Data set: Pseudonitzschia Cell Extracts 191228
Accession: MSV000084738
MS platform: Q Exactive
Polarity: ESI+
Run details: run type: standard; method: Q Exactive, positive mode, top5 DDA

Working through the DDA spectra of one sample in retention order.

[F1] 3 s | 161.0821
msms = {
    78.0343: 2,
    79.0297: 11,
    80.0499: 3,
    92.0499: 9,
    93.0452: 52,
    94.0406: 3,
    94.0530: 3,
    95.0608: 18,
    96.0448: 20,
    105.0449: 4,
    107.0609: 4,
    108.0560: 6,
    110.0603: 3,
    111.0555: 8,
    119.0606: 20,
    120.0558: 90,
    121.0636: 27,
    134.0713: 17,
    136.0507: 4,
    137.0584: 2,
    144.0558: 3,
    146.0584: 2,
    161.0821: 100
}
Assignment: Ion formula C8H9N4+; adduct and structure open.
Assigned peaks: 161.0821 precursor | 134.0713 C7H8N3+ | 121.0636 C6H7N3+• | 120.0558 C6H6N3+ | 119.0606 C7H7N2+ | 108.0560 C5H6N3+ | 107.0609 C6H7N2+ | 105.0449 C6H5N2+ | 95.0608 C5H7N2+ | 93.0452 C5H5N2+ | 92.0499 C6H6N+ | 79.0297 C4H3N2+

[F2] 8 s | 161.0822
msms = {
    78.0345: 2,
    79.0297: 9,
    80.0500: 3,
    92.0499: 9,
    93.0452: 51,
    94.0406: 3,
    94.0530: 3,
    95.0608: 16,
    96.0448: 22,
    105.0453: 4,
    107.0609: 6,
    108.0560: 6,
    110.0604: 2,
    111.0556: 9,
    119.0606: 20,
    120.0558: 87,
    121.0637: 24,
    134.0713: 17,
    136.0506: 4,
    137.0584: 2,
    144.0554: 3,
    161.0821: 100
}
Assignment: Ion formula C8H9N4+; adduct and structure open.
Assigned peaks: 161.0821 precursor | 134.0713 C7H8N3+ | 121.0637 C6H7N3+• | 120.0558 C6H6N3+ | 119.0606 C7H7N2+ | 108.0560 C5H6N3+ | 107.0609 C6H7N2+ | 105.0453 C6H5N2+ | 95.0608 C5H7N2+ | 93.0452 C5H5N2+ | 92.0499 C6H6N+ | 79.0297 C4H3N2+

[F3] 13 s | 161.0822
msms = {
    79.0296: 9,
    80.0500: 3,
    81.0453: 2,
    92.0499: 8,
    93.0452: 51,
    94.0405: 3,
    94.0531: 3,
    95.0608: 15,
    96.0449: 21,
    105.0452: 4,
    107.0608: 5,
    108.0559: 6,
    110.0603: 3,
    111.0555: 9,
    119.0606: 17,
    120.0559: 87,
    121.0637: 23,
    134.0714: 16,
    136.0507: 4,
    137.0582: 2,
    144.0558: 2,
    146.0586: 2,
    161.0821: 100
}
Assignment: Ion formula C8H9N4+; adduct and structure open.
Assigned peaks: 161.0821 precursor | 134.0714 C7H8N3+ | 121.0637 C6H7N3+• | 120.0559 C6H6N3+ | 119.0606 C7H7N2+ | 108.0559 C5H6N3+ | 107.0608 C6H7N2+ | 105.0452 C6H5N2+ | 95.0608 C5H7N2+ | 93.0452 C5H5N2+ | 92.0499 C6H6N+ | 79.0296 C4H3N2+

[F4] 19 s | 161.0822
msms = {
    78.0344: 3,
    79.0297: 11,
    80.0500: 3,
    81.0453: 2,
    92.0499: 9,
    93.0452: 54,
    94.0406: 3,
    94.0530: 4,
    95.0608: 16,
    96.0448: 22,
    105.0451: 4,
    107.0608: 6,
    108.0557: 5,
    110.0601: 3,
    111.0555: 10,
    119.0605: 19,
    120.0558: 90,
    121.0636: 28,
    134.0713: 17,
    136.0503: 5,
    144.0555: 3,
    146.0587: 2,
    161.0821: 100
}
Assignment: Ion formula C8H9N4+; adduct and structure open.
Assigned peaks: 161.0821 precursor | 134.0713 C7H8N3+ | 121.0636 C6H7N3+• | 120.0558 C6H6N3+ | 119.0605 C7H7N2+ | 108.0557 C5H6N3+ | 107.0608 C6H7N2+ | 105.0451 C6H5N2+ | 95.0608 C5H7N2+ | 93.0452 C5H5N2+ | 92.0499 C6H6N+ | 79.0297 C4H3N2+

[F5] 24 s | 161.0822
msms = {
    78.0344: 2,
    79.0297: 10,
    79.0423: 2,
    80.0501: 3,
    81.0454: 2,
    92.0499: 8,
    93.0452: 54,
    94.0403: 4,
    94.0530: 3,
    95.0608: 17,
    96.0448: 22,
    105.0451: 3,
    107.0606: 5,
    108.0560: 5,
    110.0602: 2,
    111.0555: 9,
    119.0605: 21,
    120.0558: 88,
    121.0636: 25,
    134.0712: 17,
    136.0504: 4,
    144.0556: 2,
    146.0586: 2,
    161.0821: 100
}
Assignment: Ion formula C8H9N4+; adduct and structure open.
Assigned peaks: 161.0821 precursor | 134.0712 C7H8N3+ | 121.0636 C6H7N3+• | 120.0558 C6H6N3+ | 119.0605 C7H7N2+ | 108.0560 C5H6N3+ | 107.0606 C6H7N2+ | 95.0608 C5H7N2+ | 94.0403 C4H4N3+ | 93.0452 C5H5N2+ | 92.0499 C6H6N+ | 79.0297 C4H3N2+

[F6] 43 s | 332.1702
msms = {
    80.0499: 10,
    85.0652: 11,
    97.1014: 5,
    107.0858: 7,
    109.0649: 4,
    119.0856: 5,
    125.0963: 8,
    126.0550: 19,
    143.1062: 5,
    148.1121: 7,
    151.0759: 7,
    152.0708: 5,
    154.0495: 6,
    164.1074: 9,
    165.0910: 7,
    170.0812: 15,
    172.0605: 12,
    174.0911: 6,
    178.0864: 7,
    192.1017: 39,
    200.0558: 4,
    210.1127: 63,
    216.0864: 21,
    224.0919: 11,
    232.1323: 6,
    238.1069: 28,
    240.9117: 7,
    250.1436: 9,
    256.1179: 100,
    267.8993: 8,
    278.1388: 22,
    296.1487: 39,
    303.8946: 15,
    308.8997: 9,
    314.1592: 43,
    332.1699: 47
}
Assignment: Ion C15H26NO7+, likely [M+H]+ of C15H25NO7; structure open.
Assigned peaks: 332.1699 precursor | 278.1388 C15H20NO4+ | 256.1179 C12H18NO5+ | 250.1436 C14H20NO3+ | 216.0864 C9H14NO5+ | 210.1127 C11H16NO3+ | 200.0558 C8H10NO5+ | 178.0864 C10H12NO2+ | 174.0911 C11H12NO+ | 172.0605 C7H10NO4+ | 170.0812 C8H12NO3+ | 165.0910 C10H13O2+ | 164.1074 C10H14NO+ | 154.0495 C7H8NO3+ | 152.0708 C8H10NO2+ | 151.0759 C9H11O2+ | 148.1121 C10H14N+ | 143.1062 C8H15O2+ | 126.0550 C6H8NO2+ | 125.0963 C8H13O+ | 119.0856 C9H11+ | 109.0649 C7H9O+ | 107.0858 C8H11+ | 97.1014 C7H13+ | 85.0652 C5H9O+ | 80.0499 C5H6N+

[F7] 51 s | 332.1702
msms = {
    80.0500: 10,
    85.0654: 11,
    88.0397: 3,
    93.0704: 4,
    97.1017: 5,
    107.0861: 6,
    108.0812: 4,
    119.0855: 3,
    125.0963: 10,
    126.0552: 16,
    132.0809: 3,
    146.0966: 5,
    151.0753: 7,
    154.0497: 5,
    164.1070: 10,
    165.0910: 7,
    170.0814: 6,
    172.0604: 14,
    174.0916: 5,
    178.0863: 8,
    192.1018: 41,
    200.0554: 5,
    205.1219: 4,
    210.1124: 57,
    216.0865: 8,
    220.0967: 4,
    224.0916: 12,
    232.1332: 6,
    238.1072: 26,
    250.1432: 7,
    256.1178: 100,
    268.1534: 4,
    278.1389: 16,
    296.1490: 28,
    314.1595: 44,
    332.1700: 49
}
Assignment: Ion C15H26NO7+, likely [M+H]+ of C15H25NO7; structure open.
Assigned peaks: 332.1700 precursor | 278.1389 C15H20NO4+ | 256.1178 C12H18NO5+ | 238.1072 C12H16NO4+ | 232.1332 C14H18NO2+ | 220.0967 C12H14NO3+ | 216.0865 C9H14NO5+ | 210.1124 C11H16NO3+ | 200.0554 C8H10NO5+ | 178.0863 C10H12NO2+ | 174.0916 C11H12NO+ | 172.0604 C7H10NO4+ | 170.0814 C8H12NO3+ | 165.0910 C10H13O2+ | 164.1070 C10H14NO+ | 154.0497 C7H8NO3+ | 151.0753 C9H11O2+ | 146.0966 C10H12N+ | 126.0552 C6H8NO2+ | 125.0963 C8H13O+ | 107.0861 C8H11+ | 97.1017 C7H13+ | 85.0654 C5H9O+ | 80.0500 C5H6N+

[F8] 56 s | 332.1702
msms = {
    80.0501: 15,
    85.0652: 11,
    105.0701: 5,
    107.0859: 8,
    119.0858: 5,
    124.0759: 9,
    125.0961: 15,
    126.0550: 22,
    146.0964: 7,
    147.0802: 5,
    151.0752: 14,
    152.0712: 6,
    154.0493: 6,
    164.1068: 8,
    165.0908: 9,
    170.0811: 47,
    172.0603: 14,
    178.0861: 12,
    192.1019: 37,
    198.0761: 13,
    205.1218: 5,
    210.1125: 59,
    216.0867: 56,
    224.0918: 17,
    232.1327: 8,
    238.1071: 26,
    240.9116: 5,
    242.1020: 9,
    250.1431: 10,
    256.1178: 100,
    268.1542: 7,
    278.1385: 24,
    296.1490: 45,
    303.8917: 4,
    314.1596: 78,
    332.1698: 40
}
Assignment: Ion C15H26NO7+, likely [M+H]+ of C15H25NO7; structure open. Likely class: Carboxylic acids and derivatives.
Assigned peaks: 332.1698 precursor | 314.1596 C15H24NO6+ | 278.1385 C15H20NO4+ | 268.1542 C14H22NO4+ | 256.1178 C12H18NO5+ | 242.1020 C11H16NO5+ | 238.1071 C12H16NO4+ | 216.0867 C9H14NO5+ | 210.1125 C11H16NO3+ | 198.0761 C9H12NO4+ | 178.0861 C10H12NO2+ | 172.0603 C7H10NO4+ | 170.0811 C8H12NO3+ | 165.0908 C10H13O2+ | 164.1068 C10H14NO+ | 152.0712 C8H10NO2+ | 151.0752 C9H11O2+ | 147.0802 C10H11O+ | 146.0964 C10H12N+ | 126.0550 C6H8NO2+ | 125.0961 C8H13O+ | 124.0759 C7H10NO+ | 119.0858 C9H11+ | 107.0859 C8H11+ | 105.0701 C8H9+ | 85.0652 C5H9O+ | 80.0501 C5H6N+

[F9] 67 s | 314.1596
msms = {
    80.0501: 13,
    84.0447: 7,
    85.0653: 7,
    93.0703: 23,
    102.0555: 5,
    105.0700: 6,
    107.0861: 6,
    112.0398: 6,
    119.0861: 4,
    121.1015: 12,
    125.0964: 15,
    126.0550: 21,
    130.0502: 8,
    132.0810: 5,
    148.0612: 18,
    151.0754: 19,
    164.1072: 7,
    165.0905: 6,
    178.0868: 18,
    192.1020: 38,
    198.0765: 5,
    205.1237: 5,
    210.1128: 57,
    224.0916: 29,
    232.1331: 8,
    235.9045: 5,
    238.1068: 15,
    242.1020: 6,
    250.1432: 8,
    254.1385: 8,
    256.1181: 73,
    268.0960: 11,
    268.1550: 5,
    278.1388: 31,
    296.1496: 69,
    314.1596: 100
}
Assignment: Ion C15H24NO6+, likely [M+H]+ of C15H23NO6; structure open.
Assigned peaks: 314.1596 precursor | 296.1496 C15H22NO5+ | 278.1388 C15H20NO4+ | 268.1550 C14H22NO4+ | 256.1181 C12H18NO5+ | 254.1385 C13H20NO4+ | 242.1020 C11H16NO5+ | 232.1331 C14H18NO2+ | 224.0916 C11H14NO4+ | 210.1128 C11H16NO3+ | 205.1237 C13H17O2+ | 198.0765 C9H12NO4+ | 192.1020 C11H14NO2+ | 178.0868 C10H12NO2+ | 165.0905 C10H13O2+ | 164.1072 C10H14NO+ | 151.0754 C9H11O2+ | 148.0612 C5H10NO4+ | 132.0810 C9H10N+ | 130.0502 C5H8NO3+ | 126.0550 C6H8NO2+ | 125.0964 C8H13O+ | 121.1015 C9H13+ | 119.0861 C9H11+ | 112.0398 C5H6NO2+ | 107.0861 C8H11+ | 105.0700 C8H9+ | 102.0555 C4H8NO2+ | 93.0703 C7H9+ | 85.0653 C5H9O+ | 84.0447 C4H6NO+ | 80.0501 C5H6N+

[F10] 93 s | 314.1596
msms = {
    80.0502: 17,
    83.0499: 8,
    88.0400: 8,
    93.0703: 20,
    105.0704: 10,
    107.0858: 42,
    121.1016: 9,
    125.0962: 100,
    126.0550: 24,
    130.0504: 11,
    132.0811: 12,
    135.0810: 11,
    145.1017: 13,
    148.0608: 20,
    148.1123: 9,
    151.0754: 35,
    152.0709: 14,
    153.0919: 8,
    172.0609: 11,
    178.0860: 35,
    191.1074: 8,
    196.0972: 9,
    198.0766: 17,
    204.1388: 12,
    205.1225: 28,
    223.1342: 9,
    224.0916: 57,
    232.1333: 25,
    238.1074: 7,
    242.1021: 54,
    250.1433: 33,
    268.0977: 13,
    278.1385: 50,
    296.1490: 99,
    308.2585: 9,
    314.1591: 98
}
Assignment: Ion C15H24NO6+, likely [M+H]+ of C15H23NO6; structure open.
Assigned peaks: 314.1591 precursor | 278.1385 C15H20NO4+ | 242.1021 C11H16NO5+ | 238.1074 C12H16NO4+ | 232.1333 C14H18NO2+ | 224.0916 C11H14NO4+ | 223.1342 C13H19O3+ | 205.1225 C13H17O2+ | 204.1388 C13H18NO+ | 198.0766 C9H12NO4+ | 196.0972 C10H14NO3+ | 191.1074 C12H15O2+ | 178.0860 C10H12NO2+ | 172.0609 C7H10NO4+ | 153.0919 C9H13O2+ | 152.0709 C8H10NO2+ | 151.0754 C9H11O2+ | 148.1123 C10H14N+ | 148.0608 C5H10NO4+ | 145.1017 C11H13+ | 135.0810 C9H11O+ | 132.0811 C9H10N+ | 130.0504 C5H8NO3+ | 126.0550 C6H8NO2+ | 125.0962 C8H13O+ | 121.1016 C9H13+ | 107.0858 C8H11+ | 105.0704 C8H9+ | 93.0703 C7H9+ | 88.0400 C3H6NO2+ | 83.0499 C5H7O+ | 80.0502 C5H6N+

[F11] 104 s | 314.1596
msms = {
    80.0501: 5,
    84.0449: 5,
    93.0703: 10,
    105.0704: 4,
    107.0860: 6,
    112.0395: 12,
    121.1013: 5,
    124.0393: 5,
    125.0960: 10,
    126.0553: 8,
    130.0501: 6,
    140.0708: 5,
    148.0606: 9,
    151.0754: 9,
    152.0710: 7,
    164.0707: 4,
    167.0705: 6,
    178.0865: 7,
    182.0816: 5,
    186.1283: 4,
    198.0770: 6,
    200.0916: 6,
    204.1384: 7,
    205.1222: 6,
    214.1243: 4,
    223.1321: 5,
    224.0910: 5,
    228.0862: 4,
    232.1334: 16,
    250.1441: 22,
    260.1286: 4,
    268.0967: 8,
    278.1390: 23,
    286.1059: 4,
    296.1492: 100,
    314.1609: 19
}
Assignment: Ion C15H24NO6+, likely [M+H]+ of C15H23NO6; structure open.
Structure candidates for C15H23NO6 [M+H]+, most likely first: CC(=CCCC(C)C(=O)O)C1CNC(C(=O)O)C1CC(=O)O: 0.12 | other: 0.88
Assigned peaks: 314.1609 precursor | 296.1492 C15H22NO5+ | 278.1390 C15H20NO4+ | 250.1441 C14H20NO3+ | 232.1334 C14H18NO2+ | 205.1222 C13H17O2+ | 204.1384 C13H18NO+ | 200.0916 C9H14NO4+ | 198.0770 C9H12NO4+ | 182.0816 C9H12NO3+ | 178.0865 C10H12NO2+ | 167.0705 C9H11O3+ | 164.0707 C9H10NO2+ | 152.0710 C8H10NO2+ | 151.0754 C9H11O2+ | 148.0606 C5H10NO4+ | 140.0708 C7H10NO2+ | 130.0501 C5H8NO3+ | 126.0553 C6H8NO2+ | 125.0960 C8H13O+ | 124.0393 C6H6NO2+ | 121.1013 C9H13+ | 112.0395 C5H6NO2+ | 107.0860 C8H11+ | 105.0704 C8H9+ | 93.0703 C7H9+ | 84.0449 C4H6NO+ | 80.0501 C5H6N+

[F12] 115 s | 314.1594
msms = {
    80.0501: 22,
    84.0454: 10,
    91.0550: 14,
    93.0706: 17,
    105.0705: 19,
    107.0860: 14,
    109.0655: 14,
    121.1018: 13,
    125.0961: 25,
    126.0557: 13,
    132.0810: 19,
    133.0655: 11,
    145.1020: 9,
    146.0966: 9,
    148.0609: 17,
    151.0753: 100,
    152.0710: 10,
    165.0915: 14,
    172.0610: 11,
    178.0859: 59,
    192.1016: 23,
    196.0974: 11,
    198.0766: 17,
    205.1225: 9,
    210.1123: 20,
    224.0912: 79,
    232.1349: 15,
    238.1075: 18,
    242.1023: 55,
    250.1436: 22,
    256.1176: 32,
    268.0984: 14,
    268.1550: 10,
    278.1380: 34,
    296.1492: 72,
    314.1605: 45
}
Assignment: Ion C15H24NO6+, likely [M+H]+ of C15H23NO6; structure open.
Assigned peaks: 314.1605 precursor | 296.1492 C15H22NO5+ | 268.1550 C14H22NO4+ | 256.1176 C12H18NO5+ | 250.1436 C14H20NO3+ | 242.1023 C11H16NO5+ | 238.1075 C12H16NO4+ | 210.1123 C11H16NO3+ | 205.1225 C13H17O2+ | 198.0766 C9H12NO4+ | 196.0974 C10H14NO3+ | 192.1016 C11H14NO2+ | 178.0859 C10H12NO2+ | 172.0610 C7H10NO4+ | 165.0915 C10H13O2+ | 152.0710 C8H10NO2+ | 151.0753 C9H11O2+ | 148.0609 C5H10NO4+ | 146.0966 C10H12N+ | 145.1020 C11H13+ | 133.0655 C9H9O+ | 132.0810 C9H10N+ | 126.0557 C6H8NO2+ | 125.0961 C8H13O+ | 121.1018 C9H13+ | 109.0655 C7H9O+ | 107.0860 C8H11+ | 105.0705 C8H9+ | 93.0706 C7H9+ | 91.0550 C7H7+ | 84.0454 C4H6NO+ | 80.0501 C5H6N+

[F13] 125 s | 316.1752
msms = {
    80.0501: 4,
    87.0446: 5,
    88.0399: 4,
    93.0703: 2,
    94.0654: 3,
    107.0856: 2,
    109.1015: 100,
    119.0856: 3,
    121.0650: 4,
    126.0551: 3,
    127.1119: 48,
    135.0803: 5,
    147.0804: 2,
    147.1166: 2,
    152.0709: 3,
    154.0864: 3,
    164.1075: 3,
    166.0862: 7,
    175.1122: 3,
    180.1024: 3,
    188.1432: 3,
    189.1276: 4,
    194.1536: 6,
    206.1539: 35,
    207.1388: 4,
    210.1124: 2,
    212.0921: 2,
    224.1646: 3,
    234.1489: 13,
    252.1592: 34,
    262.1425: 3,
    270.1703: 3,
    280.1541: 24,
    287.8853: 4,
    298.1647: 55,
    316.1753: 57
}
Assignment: Ion C15H26NO6+, likely [M+H]+ of C15H25NO6; structure open.
Assigned peaks: 316.1753 precursor | 298.1647 C15H24NO5+ | 280.1541 C15H22NO4+ | 252.1592 C14H22NO3+ | 234.1489 C14H20NO2+ | 206.1539 C13H20NO+ | 194.1536 C12H20NO+ | 166.0862 C9H12NO2+ | 135.0803 C9H11O+ | 127.1119 C8H15O+ | 121.0650 C8H9O+ | 109.1015 C8H13+ | 88.0399 C3H6NO2+ | 87.0446 C4H7O2+

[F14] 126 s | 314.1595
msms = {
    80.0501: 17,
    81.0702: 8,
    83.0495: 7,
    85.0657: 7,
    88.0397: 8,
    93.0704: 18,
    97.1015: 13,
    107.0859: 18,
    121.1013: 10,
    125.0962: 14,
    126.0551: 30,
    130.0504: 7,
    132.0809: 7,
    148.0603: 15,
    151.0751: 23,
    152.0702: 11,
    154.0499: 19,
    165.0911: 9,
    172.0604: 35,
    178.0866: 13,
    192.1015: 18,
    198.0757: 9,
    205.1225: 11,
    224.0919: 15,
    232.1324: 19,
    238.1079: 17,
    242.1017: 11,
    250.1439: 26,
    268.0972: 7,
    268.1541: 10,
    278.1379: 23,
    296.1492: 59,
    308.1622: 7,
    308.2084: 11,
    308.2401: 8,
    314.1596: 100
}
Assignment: Ion C15H24NO6+, likely [M+H]+ of C15H23NO6; structure open.
Assigned peaks: 314.1596 precursor | 296.1492 C15H22NO5+ | 268.1541 C14H22NO4+ | 250.1439 C14H20NO3+ | 238.1079 C12H16NO4+ | 224.0919 C11H14NO4+ | 205.1225 C13H17O2+ | 198.0757 C9H12NO4+ | 192.1015 C11H14NO2+ | 178.0866 C10H12NO2+ | 172.0604 C7H10NO4+ | 165.0911 C10H13O2+ | 154.0499 C7H8NO3+ | 152.0702 C8H10NO2+ | 151.0751 C9H11O2+ | 148.0603 C5H10NO4+ | 132.0809 C9H10N+ | 130.0504 C5H8NO3+ | 126.0551 C6H8NO2+ | 125.0962 C8H13O+ | 121.1013 C9H13+ | 107.0859 C8H11+ | 97.1015 C7H13+ | 93.0704 C7H9+ | 88.0397 C3H6NO2+ | 85.0657 C5H9O+ | 83.0495 C5H7O+ | 81.0702 C6H9+ | 80.0501 C5H6N+

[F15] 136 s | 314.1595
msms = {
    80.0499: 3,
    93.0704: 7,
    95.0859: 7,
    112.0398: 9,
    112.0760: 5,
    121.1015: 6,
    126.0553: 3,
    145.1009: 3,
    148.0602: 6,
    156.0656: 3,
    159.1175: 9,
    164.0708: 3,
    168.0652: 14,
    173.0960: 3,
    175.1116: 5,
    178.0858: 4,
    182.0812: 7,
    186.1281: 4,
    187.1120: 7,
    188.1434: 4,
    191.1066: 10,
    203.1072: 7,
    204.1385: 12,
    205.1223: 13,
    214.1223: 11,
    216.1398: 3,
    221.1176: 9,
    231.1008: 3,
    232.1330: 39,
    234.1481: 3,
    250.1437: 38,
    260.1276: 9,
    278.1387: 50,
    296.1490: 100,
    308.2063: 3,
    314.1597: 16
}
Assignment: Ion C15H24NO6+, likely [M+H]+ of C15H23NO6; structure open.
Assigned peaks: 314.1597 precursor | 296.1490 C15H22NO5+ | 278.1387 C15H20NO4+ | 250.1437 C14H20NO3+ | 232.1330 C14H18NO2+ | 221.1176 C13H17O3+ | 214.1223 C14H16NO+ | 205.1223 C13H17O2+ | 204.1385 C13H18NO+ | 203.1072 C13H15O2+ | 191.1066 C12H15O2+ | 188.1434 C13H18N+ | 187.1120 C13H15O+ | 182.0812 C9H12NO3+ | 178.0858 C10H12NO2+ | 175.1116 C12H15O+ | 168.0652 C8H10NO3+ | 159.1175 C12H15+ | 148.0602 C5H10NO4+ | 121.1015 C9H13+ | 112.0760 C6H10NO+ | 112.0398 C5H6NO2+ | 95.0859 C7H11+ | 93.0704 C7H9+

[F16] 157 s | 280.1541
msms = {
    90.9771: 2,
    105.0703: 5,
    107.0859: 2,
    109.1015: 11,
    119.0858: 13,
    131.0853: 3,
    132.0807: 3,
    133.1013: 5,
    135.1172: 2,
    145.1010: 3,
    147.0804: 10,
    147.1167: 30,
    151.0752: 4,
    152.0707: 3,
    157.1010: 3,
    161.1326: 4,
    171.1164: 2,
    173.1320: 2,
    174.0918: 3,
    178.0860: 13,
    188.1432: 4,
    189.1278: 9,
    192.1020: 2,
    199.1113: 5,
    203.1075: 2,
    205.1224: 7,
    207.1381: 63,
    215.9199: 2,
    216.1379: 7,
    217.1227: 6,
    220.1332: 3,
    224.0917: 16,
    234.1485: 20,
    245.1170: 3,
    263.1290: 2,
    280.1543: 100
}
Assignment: Ion formula C15H22NO4+; adduct and structure open.
Assigned peaks: 280.1543 precursor | 245.1170 C15H17O3+ | 234.1485 C14H20NO2+ | 224.0917 C11H14NO4+ | 220.1332 C13H18NO2+ | 217.1227 C14H17O2+ | 216.1379 C14H18NO+ | 207.1381 C13H19O2+ | 205.1224 C13H17O2+ | 199.1113 C14H15O+ | 189.1278 C13H17O+ | 188.1432 C13H18N+ | 178.0860 C10H12NO2+ | 174.0918 C11H12NO+ | 161.1326 C12H17+ | 157.1010 C12H13+ | 152.0707 C8H10NO2+ | 151.0752 C9H11O2+ | 147.1167 C11H15+ | 147.0804 C10H11O+ | 145.1010 C11H13+ | 133.1013 C10H13+ | 131.0853 C10H11+ | 119.0858 C9H11+ | 109.1015 C8H13+ | 105.0703 C8H9+

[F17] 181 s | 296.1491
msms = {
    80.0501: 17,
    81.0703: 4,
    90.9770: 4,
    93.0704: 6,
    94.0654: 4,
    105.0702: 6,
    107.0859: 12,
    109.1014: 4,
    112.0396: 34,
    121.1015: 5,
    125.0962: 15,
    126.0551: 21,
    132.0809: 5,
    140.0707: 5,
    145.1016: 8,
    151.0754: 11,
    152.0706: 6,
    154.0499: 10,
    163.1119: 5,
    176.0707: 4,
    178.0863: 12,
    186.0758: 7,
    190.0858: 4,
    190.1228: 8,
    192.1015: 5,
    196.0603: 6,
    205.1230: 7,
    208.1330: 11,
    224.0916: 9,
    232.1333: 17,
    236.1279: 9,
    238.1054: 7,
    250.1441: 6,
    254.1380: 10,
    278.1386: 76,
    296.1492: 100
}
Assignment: Ion formula C15H22NO5+; adduct and structure open.
Structure candidates for C15H21NO5 [M+H]+, most likely first: Streptoglutarimide A, CC1CC(C)(CO)OC1=CC(=O)CC1CC(=O)N=C(O)C1: 0.11 | other: 0.89
Assigned peaks: 296.1492 precursor | 278.1386 C15H20NO4+ | 250.1441 C14H20NO3+ | 236.1279 C13H18NO3+ | 232.1333 C14H18NO2+ | 224.0916 C11H14NO4+ | 208.1330 C12H18NO2+ | 205.1230 C13H17O2+ | 196.0603 C9H10NO4+ | 192.1015 C11H14NO2+ | 190.1228 C12H16NO+ | 190.0858 C11H12NO2+ | 186.0758 C8H12NO4+ | 178.0863 C10H12NO2+ | 176.0707 C10H10NO2+ | 163.1119 C11H15O+ | 154.0499 C7H8NO3+ | 152.0706 C8H10NO2+ | 151.0754 C9H11O2+ | 145.1016 C11H13+ | 140.0707 C7H10NO2+ | 132.0809 C9H10N+ | 126.0551 C6H8NO2+ | 125.0962 C8H13O+ | 121.1015 C9H13+ | 112.0396 C5H6NO2+ | 109.1014 C8H13+ | 107.0859 C8H11+ | 105.0702 C8H9+ | 94.0654 C6H8N+ | 93.0704 C7H9+ | 81.0703 C6H9+ | 80.0501 C5H6N+

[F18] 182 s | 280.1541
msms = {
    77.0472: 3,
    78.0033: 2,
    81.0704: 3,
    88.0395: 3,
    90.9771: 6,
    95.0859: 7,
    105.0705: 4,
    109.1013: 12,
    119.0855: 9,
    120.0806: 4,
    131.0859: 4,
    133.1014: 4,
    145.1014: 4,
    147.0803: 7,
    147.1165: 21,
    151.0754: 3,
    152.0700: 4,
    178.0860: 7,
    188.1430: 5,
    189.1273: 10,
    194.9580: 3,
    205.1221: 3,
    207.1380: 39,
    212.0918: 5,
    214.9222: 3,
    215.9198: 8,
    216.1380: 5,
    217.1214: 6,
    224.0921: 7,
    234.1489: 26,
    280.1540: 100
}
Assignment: Ion formula C15H22NO4+; adduct and structure open.
Assigned peaks: 280.1540 precursor | 234.1489 C14H20NO2+ | 224.0921 C11H14NO4+ | 216.1380 C14H18NO+ | 212.0918 C10H14NO4+ | 207.1380 C13H19O2+ | 205.1221 C13H17O2+ | 189.1273 C13H17O+ | 188.1430 C13H18N+ | 178.0860 C10H12NO2+ | 152.0700 C8H10NO2+ | 151.0754 C9H11O2+ | 147.1165 C11H15+ | 147.0803 C10H11O+ | 145.1014 C11H13+ | 133.1014 C10H13+ | 131.0859 C10H11+ | 120.0806 C8H10N+ | 119.0855 C9H11+ | 109.1013 C8H13+ | 105.0705 C8H9+ | 95.0859 C7H11+ | 88.0395 C3H6NO2+ | 81.0704 C6H9+
